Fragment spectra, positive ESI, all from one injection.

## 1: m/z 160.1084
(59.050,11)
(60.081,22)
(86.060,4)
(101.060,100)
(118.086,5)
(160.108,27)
C6H14N3O2+; most likely C6H13N3O2 as [M+H]+. No structure assigned. Estimated probability 0.95. Retention 0.4 min.
Peak formulas, by exact mass: 59.050 C3H7O+ loss of C3H7N3O; 60.081 C3H10N+ loss of C3H4N2O2; 101.060 C5H9O2+ loss of CH5N3; 118.086 C5H12NO2+ loss of CH2N2; 160.108 C6H14N3O2+ (precursor)
Candidates for C6H13N3O2 [M+H]+, with the chance of each: delta-guanidinovaleric acid, N=C(N)NCCCCC(=O)O, p=0.38; something else, p=0.62

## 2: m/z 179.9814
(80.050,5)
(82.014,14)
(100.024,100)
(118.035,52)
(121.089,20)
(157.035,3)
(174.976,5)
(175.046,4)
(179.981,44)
Unassigned. Retention 0.5 min.

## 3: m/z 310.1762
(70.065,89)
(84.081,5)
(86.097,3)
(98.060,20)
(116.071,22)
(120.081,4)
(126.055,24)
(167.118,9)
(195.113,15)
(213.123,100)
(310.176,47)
Composition C15H24N3O4+; not identified further. Likely class: Polypeptides. Estimated probability 1.00. Retention 0.6 min.
Peak formulas, by exact mass: 70.065 C4H8N+; 84.081 C5H10N+; 98.060 C5H8NO+; 116.071 C5H10NO2+ loss of C10H14N2O2; 126.055 C6H8NO2+ loss of C9H16N2O2; 167.118 C9H15N2O+ loss of C6H9NO3; 195.113 C10H15N2O2+ loss of C5H9NO2; 213.123 C10H17N2O3+ loss of C5H7NO; 310.176 C15H24N3O4+ (precursor)

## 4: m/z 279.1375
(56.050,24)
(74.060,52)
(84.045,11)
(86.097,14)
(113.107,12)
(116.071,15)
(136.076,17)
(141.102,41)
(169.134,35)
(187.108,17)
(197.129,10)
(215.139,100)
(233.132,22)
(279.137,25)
C11H23N2O4S+; most likely C11H22N2O4S as [M+H]+. No structure assigned. Likely class: Carboxylic acids and derivatives. Estimated probability 0.96. Retention 0.6 min.
Peak formulas, by exact mass: 56.050 C3H6N+; 74.060 C3H8NO+; 84.045 C4H6NO+ loss of C7H17NO3S; 86.097 C5H12N+ loss of C6H11NO4S; 113.107 C6H13N2+ loss of C5H10O4S; 116.071 C5H10NO2+ loss of C6H13NO2S; 136.076 C8H10NO+ loss of C3H13NO3S; 141.102 C7H13N2O+ loss of C4H10O3S; 169.134 C9H17N2O+ loss of C2H6O3S; 187.108 C8H15N2O3+ loss of C3H8OS; 197.129 C10H17N2O2+ loss of CH6O2S; 215.139 C10H19N2O3+ loss of CH4OS; 233.132 C10H21N2O2S+ loss of CH2O2; 279.137 C11H23N2O4S+ (precursor)

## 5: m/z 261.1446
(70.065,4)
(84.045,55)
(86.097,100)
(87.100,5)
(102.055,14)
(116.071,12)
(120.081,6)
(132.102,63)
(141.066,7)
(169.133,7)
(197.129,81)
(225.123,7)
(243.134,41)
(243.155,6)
C11H21N2O5+; most likely C11H20N2O5 as [M+H]+. No structure assigned. Likely class: Carboxylic acids and derivatives. Estimated probability 0.97. Retention 0.7 min.
Peak formulas, by exact mass: 70.065 C4H8N+ loss of C7H13NO5; 84.045 C4H6NO+ loss of C7H15NO4; 86.097 C5H12N+ loss of C6H9NO5; 102.055 C4H8NO2+ loss of C7H13NO3; 116.071 C5H10NO2+ loss of C6H11NO3; 120.081 C8H10N+ loss of C3H11NO5; 132.102 C6H14NO2+ loss of C5H7NO3; 141.066 C6H9N2O2+ loss of C5H12O3; 169.133 C9H17N2O+ loss of C2H4O4; 197.129 C10H17N2O2+ loss of CH2O2 + H2O; 225.123 C11H17N2O3+ loss of 2 H2O; 243.134 C11H19N2O4+ loss of H2O
Candidates for C11H20N2O5 [M+H]+, with the chance of each: glutamylisoleucine, CCC(C)C(NC(=O)C(N)CCC(=O)O)C(=O)O, p=0.43; Glu-Leu, CC(C)CC(NC(=O)C(N)CCC(=O)O)C(=O)O, p=0.03; gamma-Glu-Ile, CCC(C)C(NC(=O)CCC(N)C(=O)O)C(=O)O, p=0.03; something else, p=0.51

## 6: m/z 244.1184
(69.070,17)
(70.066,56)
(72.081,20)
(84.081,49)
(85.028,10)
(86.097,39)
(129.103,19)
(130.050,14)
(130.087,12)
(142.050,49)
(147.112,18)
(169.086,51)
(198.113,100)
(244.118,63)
C11H18NO5+; most likely C11H17NO5 as [M+H]+. No structure assigned. Likely class: Carboxylic acids and derivatives. Estimated probability 0.71. Retention 1.0 min.
Peak formulas, by exact mass: 69.070 C5H9+ loss of C6H9NO5; 70.066 C4H8N+ loss of C7H10O5; 72.081 C4H10N+ loss of C7H8O5; 84.081 C5H10N+ loss of C6H8O5; 85.028 C4H5O2+ loss of C7H13NO3; 86.097 C5H12N+ loss of C6H6O5; 130.050 C5H8NO3+ loss of C6H10O2; 130.087 C6H12NO2+ loss of C5H6O3; 142.050 C6H8NO3+ loss of C5H10O2; 169.086 C9H13O3+ loss of C2H5NO2; 198.113 C10H16NO3+ loss of CH2O2; 244.118 C11H18NO5+ (precursor)

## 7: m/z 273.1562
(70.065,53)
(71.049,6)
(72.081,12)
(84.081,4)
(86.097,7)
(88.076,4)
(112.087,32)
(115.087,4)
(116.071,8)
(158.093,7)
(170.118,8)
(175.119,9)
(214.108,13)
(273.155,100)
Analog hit: Arg-C5:0 | CCCCC(=O)NC(CCCN=C(N)N)C(=O)O | [M+H]+ | delta +13.9793 | +O -H2. So [M+H]+ of C11H20N4O4. Treat the relationship as a lead only. Retention 1.0 min.
Peak formulas, by exact mass: 70.065 C4H8N+; 71.049 C4H7O+; 72.081 C4H10N+; 84.081 C5H10N+ loss of C6H11N3O4; 88.076 C4H10NO+ loss of C7H11N3O3; 112.087 C5H10N3+ loss of C6H11NO4; 115.087 C5H11N2O+ loss of C6H10N2O3; 116.071 C5H10NO2+ loss of C6H11N3O2; 158.093 C6H12N3O2+ loss of C5H9NO2; 170.118 C9H16NO2+ loss of C2H5N3O2; 175.119 C6H15N4O2+ loss of C5H6O2; 214.108 C10H16NO4+ loss of CH5N3; 273.155 C11H21N4O4+ (precursor)

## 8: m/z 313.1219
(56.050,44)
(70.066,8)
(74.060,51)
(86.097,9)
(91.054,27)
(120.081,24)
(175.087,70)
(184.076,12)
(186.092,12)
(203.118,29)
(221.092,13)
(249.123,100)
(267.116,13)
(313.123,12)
C14H21N2O4S+; most likely C14H20N2O4S as [M+H]+. No structure assigned. Likely class: Carboxylic acids and derivatives. Estimated probability 0.99. Retention 1.1 min.
Peak formulas, by exact mass: 56.050 C3H6N+; 70.066 C4H8N+; 74.060 C3H8NO+; 86.097 C5H12N+; 91.054 C7H7+; 120.081 C8H10N+ loss of C6H11NO4S; 175.087 C10H11N2O+ loss of C4H10O3S; 184.076 C12H10NO+ loss of C2H11NO3S; 186.092 C12H12NO+ loss of C2H9NO3S; 203.118 C12H15N2O+ loss of C2H6O3S; 221.092 C11H13N2O3+ loss of C3H8OS; 249.123 C13H17N2O3+ loss of CH4OS; 267.116 C13H19N2O2S+ loss of CH2O2; 313.123 C14H21N2O4S+ (precursor)
Candidates for C14H20N2O4S [M+H]+, with the chance of each: CS(=O)CCC(N)C(=O)NC(Cc1ccccc1)C(=O)O (in silico), p=0.22; something else, p=0.78

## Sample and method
Source given for the study: environmental samples
Mass spectrometer: Q Exactive
This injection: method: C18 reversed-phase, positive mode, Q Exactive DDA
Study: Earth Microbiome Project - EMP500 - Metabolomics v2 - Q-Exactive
